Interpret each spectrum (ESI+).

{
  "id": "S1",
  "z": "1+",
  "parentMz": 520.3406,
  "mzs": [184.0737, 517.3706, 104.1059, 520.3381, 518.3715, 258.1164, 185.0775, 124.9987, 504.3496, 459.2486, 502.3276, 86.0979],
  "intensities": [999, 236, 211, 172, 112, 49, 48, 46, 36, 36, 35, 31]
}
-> Level 3: LPC 18:2 | C26H50NO7P | [M+H]+. The chain is known only by its carbons and double bonds. Retention time: 473 s.

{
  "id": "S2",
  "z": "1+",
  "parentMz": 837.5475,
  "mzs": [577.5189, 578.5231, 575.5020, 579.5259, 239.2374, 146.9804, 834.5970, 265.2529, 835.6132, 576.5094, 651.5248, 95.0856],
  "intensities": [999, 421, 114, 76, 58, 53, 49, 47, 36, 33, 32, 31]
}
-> C43H82O13P+; most likely C43H81O13P as [M+H]+. No structure assigned. Confidence 0.98. Retention time: 480 s.
Peak assignments: 239.2374 C16H31O+; 265.2529 C18H33O+; 575.5020 C37H67O4+; 577.5189 C37H69O4+

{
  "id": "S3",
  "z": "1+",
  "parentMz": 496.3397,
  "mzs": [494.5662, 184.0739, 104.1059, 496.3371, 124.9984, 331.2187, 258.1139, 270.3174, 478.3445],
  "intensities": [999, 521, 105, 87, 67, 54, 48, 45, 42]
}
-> lysophosphatidylcholine; LPC 16:0; C24H50NO7P; [M+H]+. Retention time: 508 s.

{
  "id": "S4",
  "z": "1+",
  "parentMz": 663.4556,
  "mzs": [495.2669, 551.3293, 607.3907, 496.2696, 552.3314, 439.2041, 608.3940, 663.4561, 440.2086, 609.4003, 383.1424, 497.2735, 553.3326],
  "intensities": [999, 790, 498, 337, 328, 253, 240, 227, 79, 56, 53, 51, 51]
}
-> [M+H]+ of Tris(2,4-di-tert-butylphenyl)phosphate (C42H63O4P); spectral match. CC(C)(C)c1ccc(OP(=O)(Oc2ccc(C(C)(C)C)cc2C(C)(C)C)Oc2ccc(C(C)(C)C)cc2C(C)(C)C)c(C(C)(C)C)c1. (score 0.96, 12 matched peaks). Retention time: 709 s.
Peak assignments: 383.1424 C22H24O4P+; 439.2041 C26H32O4P+; 495.2669 C30H40O4P+; 551.3293 C34H48O4P+; 607.3907 C38H56O4P+ loss of C4H8; 663.4561 C42H64O4P+ (precursor)

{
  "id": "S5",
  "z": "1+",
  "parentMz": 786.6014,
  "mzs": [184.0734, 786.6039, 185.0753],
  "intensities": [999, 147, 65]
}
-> phosphatidylcholine; PC 36:2; C44H84NO8P; [M+H]+. Retention time: 743 s.

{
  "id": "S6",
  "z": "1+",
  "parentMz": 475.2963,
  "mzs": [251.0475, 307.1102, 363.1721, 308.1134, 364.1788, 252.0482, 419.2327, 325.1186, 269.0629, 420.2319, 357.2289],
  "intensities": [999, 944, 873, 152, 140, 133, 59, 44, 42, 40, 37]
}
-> C28H44O4P+; most likely C28H43O4P as [M+H]+. No structure assigned. Likely class: Organic phosphoric acids and derivatives. Confidence 0.90. Retention time: 500 s.
Peak assignments: 251.0475 C12H12O4P+; 307.1102 C16H20O4P+; 363.1721 C20H28O4P+; 364.1788 C20H29O4P+•
Ranked candidates for C28H43O4P [M+H]+: 0.30 bis(2,4-ditert-butylphenyl) hydrogen phosphate, CC(C)(C)c1ccc(OP(=O)(O)Oc2ccc(C(C)(C)C)cc2C(C)(C)C)c(C(C)(C)C)c1; 0.07 bis(2,6-ditert-butylphenyl) hydrogen phosphate, CC(C)(C)c1cccc(C(C)(C)C)c1OP(=O)(O)Oc1c(C(C)(C)C)cccc1C(C)(C)C; 0.04 CC(C)(C)CC(C)(C)c1ccc(OP(=O)(O)Oc2ccc(C(C)(C)CC(C)(C)C)cc2)cc1; 0.03 bis(3,5-ditert-butylphenyl) hydrogen phosphate, CC(C)(C)c1cc(OP(=O)(O)Oc2cc(C(C)(C)C)cc(C(C)(C)C)c2)cc(C(C)(C)C)c1; 0.56 other

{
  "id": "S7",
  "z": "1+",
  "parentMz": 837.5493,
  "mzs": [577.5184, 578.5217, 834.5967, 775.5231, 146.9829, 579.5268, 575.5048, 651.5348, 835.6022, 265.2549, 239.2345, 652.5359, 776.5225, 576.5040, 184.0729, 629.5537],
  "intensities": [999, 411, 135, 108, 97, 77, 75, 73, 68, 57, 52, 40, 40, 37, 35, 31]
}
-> C43H82O13P+; most likely C43H81O13P as [M+H]+. No structure assigned. Likely class: Glycerophospholipids. Confidence 0.96. Retention time: 522 s.
Peak assignments: 575.5048 C37H67O4+; 577.5184 C37H69O4+; 651.5348 C36H76O7P+

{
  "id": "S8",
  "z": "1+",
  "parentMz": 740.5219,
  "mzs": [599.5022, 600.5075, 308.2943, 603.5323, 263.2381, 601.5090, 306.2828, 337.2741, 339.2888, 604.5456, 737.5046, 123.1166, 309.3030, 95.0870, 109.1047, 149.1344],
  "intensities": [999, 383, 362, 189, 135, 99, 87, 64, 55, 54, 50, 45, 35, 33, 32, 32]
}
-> phosphatidylethanolamine; PE 36:4; C41H74NO8P; [M+H]+. Sum composition; the individual chains are not resolved. Retention time: 648 s.
Peak assignments: 123.1166 C9H15+; 263.2381 C18H31O+; 308.2943 C20H38NO+; 337.2741 C21H37O3+; 339.2888 C21H39O3+; 599.5022 C39H67O4+

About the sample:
Source given for the study: food metagenome
MS platform: maXis
Preparation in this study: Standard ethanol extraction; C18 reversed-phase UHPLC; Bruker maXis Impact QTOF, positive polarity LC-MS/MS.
Extract: ethanol
Method: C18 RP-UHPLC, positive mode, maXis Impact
Project: GFOP - Food - Plate11 grain nut
Repository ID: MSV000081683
